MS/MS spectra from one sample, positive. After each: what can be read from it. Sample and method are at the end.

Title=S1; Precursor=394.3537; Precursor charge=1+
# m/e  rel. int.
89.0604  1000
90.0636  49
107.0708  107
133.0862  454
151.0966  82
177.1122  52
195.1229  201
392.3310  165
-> Ion C21H48NO5+, likely [M+NH4]+ of C21H44O5; structure open. Likely class: Organooxygen compounds. Observed at 18.8 min.
Candidates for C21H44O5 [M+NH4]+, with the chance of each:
- 2-[2-[2-(2-tridecoxyethoxy)ethoxy]ethoxy]ethanol, CCCCCCCCCCCCCOCCOCCOCCOCCO: 13%
- 2-[2-[2-(2-tridecan-7-yloxyethoxy)ethoxy]ethoxy]ethanol, CCCCCCC(CCCCCC)OCCOCCOCCOCCO: 6%
- CCCCCCCCCCCC(C)OCCOCCOCCOCCO (in silico): 4%
- none of these: 77%
Assigned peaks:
- m/z 195.1229 C8H19O5+
- m/z 151.0966 C6H15O4+
- m/z 107.0708 C4H11O3+

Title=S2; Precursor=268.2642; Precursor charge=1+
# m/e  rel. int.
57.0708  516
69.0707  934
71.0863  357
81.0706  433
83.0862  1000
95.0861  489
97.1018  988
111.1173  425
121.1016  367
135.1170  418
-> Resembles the [M+H]+ spectrum of FA 18:1 amide (m/z 282.2791); the precursor differs by -CH2. That gives C17H33NO ([M+H]+). Reads as one CH2 fewer (demethylated form or lower homolog). Observed at 18.9 min.
Assigned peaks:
- m/z 135.1170 C10H15+
- m/z 121.1016 C9H13+
- m/z 111.1173 C8H15+
- m/z 97.1018 C7H13+
- m/z 95.0861 C7H11+
- m/z 83.0862 C6H11+
- m/z 81.0706 C6H9+
- m/z 71.0863 C5H11+
- m/z 69.0707 C5H9+
- m/z 57.0708 C4H9+

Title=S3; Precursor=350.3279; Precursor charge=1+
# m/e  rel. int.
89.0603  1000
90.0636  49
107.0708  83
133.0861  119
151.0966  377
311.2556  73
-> Ion C19H44NO4+, likely [M+NH4]+ of C19H40O4; structure open. Likely class: Organooxygen compounds. Observed at 18.9 min.
Candidates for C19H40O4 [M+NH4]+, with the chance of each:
- 2-[2-(2-tridecoxyethoxy)ethoxy]ethanol, CCCCCCCCCCCCCOCCOCCOCCO: 50%
- 2-[2-(2-tridecan-2-yloxyethoxy)ethoxy]ethanol, CCCCCCCCCCCC(C)OCCOCCOCCO: 9%
- none of these: 41%
Assigned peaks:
- m/z 151.0966 C6H15O4+
- m/z 107.0708 C4H11O3+

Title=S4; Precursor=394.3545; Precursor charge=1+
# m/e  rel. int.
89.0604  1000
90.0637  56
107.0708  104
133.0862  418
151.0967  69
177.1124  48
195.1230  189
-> Ion C21H48NO5+, likely [M+NH4]+ of C21H44O5; structure open. Likely class: Organooxygen compounds. Observed at 19.0 min.
Candidates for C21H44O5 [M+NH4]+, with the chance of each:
- 2-[2-[2-(2-tridecoxyethoxy)ethoxy]ethoxy]ethanol, CCCCCCCCCCCCCOCCOCCOCCOCCO: 13%
- 2-[2-[2-(2-tridecan-7-yloxyethoxy)ethoxy]ethoxy]ethanol, CCCCCCC(CCCCCC)OCCOCCOCCOCCO: 6%
- CCCCCCCCCCCC(C)OCCOCCOCCOCCO (in silico): 4%
- none of these: 77%
Assigned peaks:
- m/z 195.1230 C8H19O5+
- m/z 151.0967 C6H15O4+
- m/z 107.0708 C4H11O3+

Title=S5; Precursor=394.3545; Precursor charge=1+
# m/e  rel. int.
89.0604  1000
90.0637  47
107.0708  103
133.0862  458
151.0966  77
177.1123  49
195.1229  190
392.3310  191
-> Ion C21H48NO5+, likely [M+NH4]+ of C21H44O5; structure open. Likely class: Organooxygen compounds. Observed at 19.0 min.
Candidates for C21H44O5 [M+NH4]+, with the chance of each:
- 2-[2-[2-(2-tridecoxyethoxy)ethoxy]ethoxy]ethanol, CCCCCCCCCCCCCOCCOCCOCCOCCO: 12%
- 2-[2-[2-(2-tridecan-7-yloxyethoxy)ethoxy]ethoxy]ethanol, CCCCCCC(CCCCCC)OCCOCCOCCOCCO: 6%
- CCCCCCCCCCCC(C)OCCOCCOCCOCCO (in silico): 4%
- none of these: 78%
Assigned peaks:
- m/z 195.1229 C8H19O5+
- m/z 151.0966 C6H15O4+
- m/z 107.0708 C4H11O3+

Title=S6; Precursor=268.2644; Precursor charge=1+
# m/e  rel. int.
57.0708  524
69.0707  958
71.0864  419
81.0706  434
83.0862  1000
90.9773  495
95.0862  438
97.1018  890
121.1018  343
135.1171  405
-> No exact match. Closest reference: FA 18:1 amide ([M+H]+ 282.2791), shifted by -14.0157 (-CH2). Ion C17H34NO+, neutral C17H33NO. Likely change: one CH2 fewer (demethylated form or lower homolog). Observed at 19.0 min.
Assigned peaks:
- m/z 135.1171 C10H15+
- m/z 121.1018 C9H13+
- m/z 97.1018 C7H13+
- m/z 95.0862 C7H11+
- m/z 83.0862 C6H11+
- m/z 81.0706 C6H9+
- m/z 71.0864 C5H11+
- m/z 69.0707 C5H9+
- m/z 57.0708 C4H9+

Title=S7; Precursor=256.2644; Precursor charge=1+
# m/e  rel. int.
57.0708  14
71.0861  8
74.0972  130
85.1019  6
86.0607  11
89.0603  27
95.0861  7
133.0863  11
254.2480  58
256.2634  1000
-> Ion C16H34NO+, likely [M+H]+ of C16H33NO; structure open. Likely class: Fatty Acyls. Observed at 19.0 min.
Candidates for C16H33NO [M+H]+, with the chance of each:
- N,N-Diethyldodecanamide, CCCCCCCCCCCC(=O)N(CC)CC: 30%
- none of these: 70%
Assigned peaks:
- m/z 256.2634 C16H34NO+ (precursor)
- m/z 95.0861 C7H11+
- m/z 86.0607 C4H8NO+
- m/z 85.1019 C6H13+
- m/z 74.0972 C4H12N+
- m/z 71.0861 C5H11+
- m/z 57.0708 C4H9+

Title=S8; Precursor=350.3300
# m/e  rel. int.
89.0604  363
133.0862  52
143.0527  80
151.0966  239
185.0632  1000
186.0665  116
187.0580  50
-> No annotation. Observed at 19.1 min.

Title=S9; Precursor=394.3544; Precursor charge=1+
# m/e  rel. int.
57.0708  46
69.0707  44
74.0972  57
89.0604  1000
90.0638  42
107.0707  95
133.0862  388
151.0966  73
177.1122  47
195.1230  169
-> Ion C21H48NO5+, likely [M+NH4]+ of C21H44O5; structure open. Likely class: Organooxygen compounds. Observed at 19.1 min.
Candidates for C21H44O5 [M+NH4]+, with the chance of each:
- 2-[2-[2-(2-tridecoxyethoxy)ethoxy]ethoxy]ethanol, CCCCCCCCCCCCCOCCOCCOCCOCCO: 13%
- 2-[2-[2-(2-tridecan-7-yloxyethoxy)ethoxy]ethoxy]ethanol, CCCCCCC(CCCCCC)OCCOCCOCCOCCO: 6%
- CCCCCCCCCCCC(C)OCCOCCOCCOCCO (in silico): 4%
- none of these: 77%
Assigned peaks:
- m/z 195.1230 C8H19O5+
- m/z 151.0966 C6H15O4+
- m/z 107.0707 C4H11O3+
- m/z 69.0707 C5H9+
- m/z 57.0708 C4H9+

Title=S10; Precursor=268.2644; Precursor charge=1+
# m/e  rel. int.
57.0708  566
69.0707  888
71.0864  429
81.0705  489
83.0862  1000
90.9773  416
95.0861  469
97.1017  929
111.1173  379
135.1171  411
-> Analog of FA 18:1 amide; mass difference -14.0157, -CH2. That gives C17H33NO ([M+H]+). Reads as one CH2 fewer (demethylated form or lower homolog). Observed at 19.1 min.
Assigned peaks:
- m/z 135.1171 C10H15+
- m/z 111.1173 C8H15+
- m/z 97.1017 C7H13+
- m/z 95.0861 C7H11+
- m/z 83.0862 C6H11+
- m/z 81.0705 C6H9+
- m/z 71.0864 C5H11+
- m/z 69.0707 C5H9+
- m/z 57.0708 C4H9+

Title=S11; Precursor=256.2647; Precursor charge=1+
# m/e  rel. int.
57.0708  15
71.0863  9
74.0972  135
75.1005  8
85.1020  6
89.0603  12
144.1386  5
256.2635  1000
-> Ion C16H34NO+, likely [M+H]+ of C16H33NO; structure open. Likely class: Fatty Acyls. Observed at 19.3 min.
Candidates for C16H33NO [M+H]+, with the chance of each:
- N,N-Diethyldodecanamide, CCCCCCCCCCCC(=O)N(CC)CC: 30%
- none of these: 70%
Assigned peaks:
- m/z 256.2635 C16H34NO+ (precursor)
- m/z 144.1386 C8H18NO+
- m/z 85.1020 C6H13+
- m/z 74.0972 C4H12N+
- m/z 71.0863 C5H11+
- m/z 57.0708 C4H9+

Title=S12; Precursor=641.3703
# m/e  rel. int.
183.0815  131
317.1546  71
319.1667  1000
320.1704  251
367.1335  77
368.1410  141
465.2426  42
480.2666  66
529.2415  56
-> No confident match or formula. Observed at 19.4 min.

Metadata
Organism or sample type: Theonella swinhoei
MS platform: Q Exactive
Sample metadata: strain: yellow chemotype
Project: Theonella swinhoei (yellow chemotype) and Entotheonella enriched cell fractions
Accession: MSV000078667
